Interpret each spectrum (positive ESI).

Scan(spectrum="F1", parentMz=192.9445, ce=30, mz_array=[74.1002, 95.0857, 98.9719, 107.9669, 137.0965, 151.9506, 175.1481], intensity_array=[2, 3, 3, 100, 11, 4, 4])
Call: Unknown. Eluted at 20.6 min.

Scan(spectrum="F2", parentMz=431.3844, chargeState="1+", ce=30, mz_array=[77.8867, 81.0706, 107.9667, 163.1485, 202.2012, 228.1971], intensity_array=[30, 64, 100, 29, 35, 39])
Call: Unknown. Eluted at 21.0 min.

Scan(spectrum="F3", parentMz=484.4728, chargeState="1+", ce=30, mz_array=[60.0049, 85.1017, 88.0760, 107.9668, 160.9788, 228.2317, 255.2321, 256.2643, 283.2631, 484.4728], intensity_array=[2, 2, 6, 7, 2, 21, 15, 9, 24, 100], assignment=["", "C6H13+", "C4H10NO+", "", "", "C14H30NO+", "C16H31O2+", "C16H34NO+", "C18H35O2+", "C30H62NO3+ (precursor)"])
Call: Ion formula probably C30H62NO3+. Estimated probability 0.75. Eluted at 21.0 min.

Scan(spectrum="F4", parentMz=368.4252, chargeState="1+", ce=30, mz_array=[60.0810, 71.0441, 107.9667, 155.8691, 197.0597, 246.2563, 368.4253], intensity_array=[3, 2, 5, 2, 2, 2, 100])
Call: No confident match or formula. Eluted at 21.0 min.

Scan(spectrum="F5", parentMz=496.4208, chargeState="1+", ce=30, mz_array=[89.0602, 107.9670, 133.0859, 177.1129, 208.9087, 208.9282, 283.1752, 348.8283], intensity_array=[60, 9, 33, 11, 5, 6, 100, 4], assignment=["", "", "", "", "", "", "C12H27O7+", ""])
Call: Likely formula C26H54O7 ([M+NH4]+, ion C26H58NO7+). Class: Organooxygen compounds. Estimated probability 0.90. Eluted at 21.1 min.
Ranked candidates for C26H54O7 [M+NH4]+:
3,6,9,12,15,18-Hexaoxadotriacontan-1-ol, CCCCCCCCCCCCCCOCCOCCOCCOCCOCCOCCO 0.30
CCCCCCCCCCCCC(C)OCCOCCOCCOCCOCCOCCO (in silico) 0.07
not listed 0.63

Scan(spectrum="F6", parentMz=124.0870, chargeState="1+", ce=30, mz_array=[65.0647, 83.0609, 124.0869], intensity_array=[7, 8, 100], assignment=["", "C4H7N2+", "C6H10N3+ (precursor)"])
Call: Ion formula C6H10N3+; adduct and structure open. Another ion of the same compound would help confirm this. Estimated probability 0.97. Eluted at 21.3 min.

Scan(spectrum="F7", parentMz=693.5540, chargeState="1+", ce=30, mz_array=[57.0701, 60.0444, 67.0543, 81.0702, 84.0448, 95.0858, 109.1011, 266.2840, 284.2928, 308.2951, 326.3040, 534.5256, 552.5350, 552.6360], intensity_array=[2, 3, 3, 3, 3, 3, 2, 5, 3, 7, 9, 6, 100, 2], assignment=["", "", "", "", "", "", "", "C18H36N+", "", "C20H38NO+", "", "C35H68NO2+", "C35H70NO3+", ""])
Call: Likely formula C37H77N2O7P ([M+H]+, ion C37H78N2O7P+). Class: Organic phosphoric acids and derivatives. Estimated probability 0.97. Eluted at 21.4 min.

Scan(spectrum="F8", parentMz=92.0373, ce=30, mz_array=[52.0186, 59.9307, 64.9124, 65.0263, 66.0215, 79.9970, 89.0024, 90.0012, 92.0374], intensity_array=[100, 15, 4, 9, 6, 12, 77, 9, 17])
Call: Not annotated. Eluted at 21.5 min.

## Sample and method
Acquired on: Thermo Q Exactive Orbitrap
Run type: pooled QC
Run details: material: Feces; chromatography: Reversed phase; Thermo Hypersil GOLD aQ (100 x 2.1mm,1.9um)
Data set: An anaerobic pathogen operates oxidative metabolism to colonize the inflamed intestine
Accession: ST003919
